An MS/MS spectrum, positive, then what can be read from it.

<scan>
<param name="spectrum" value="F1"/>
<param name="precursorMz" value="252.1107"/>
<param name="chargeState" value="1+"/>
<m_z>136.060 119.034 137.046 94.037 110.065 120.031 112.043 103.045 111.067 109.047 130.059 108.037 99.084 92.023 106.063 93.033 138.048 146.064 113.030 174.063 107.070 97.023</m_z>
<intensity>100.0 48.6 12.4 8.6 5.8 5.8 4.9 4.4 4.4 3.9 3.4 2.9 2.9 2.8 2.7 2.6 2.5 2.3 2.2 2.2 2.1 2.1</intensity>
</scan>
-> Tentative: Deoxyadenosine (C10H13N5O3, [M+H]+), Nc1ncnc2c1ncn2C1CC(O)C(CO)O1, or a close isomer. Alternative with the same formula: cordycepin (Nc1ncnc2c1ncn2C1OC(CO)CC1O). (Nucleosides, nucleotides, and analogues > Purine nucleosides). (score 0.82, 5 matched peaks). Retention 3.2 min.
Fragment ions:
m/z 136.060 C5H6N5+ loss of C5H8O3
m/z 119.034 C5H3N4+ loss of C5H11NO3
m/z 92.023 C4H2N3+ loss of C6H12N2O3

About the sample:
Organism or sample type: Bacteria (unidentified marine isolate)
Mass spectrometer: micrOTOF-Q II
Run details: extract: ethyl acetate; material: bacterial culture extract; insecticidal activity class: C; medium: A1 liquid medium; method: C18 reverse phase, ESI positive, micrOTOF-Q II
Project: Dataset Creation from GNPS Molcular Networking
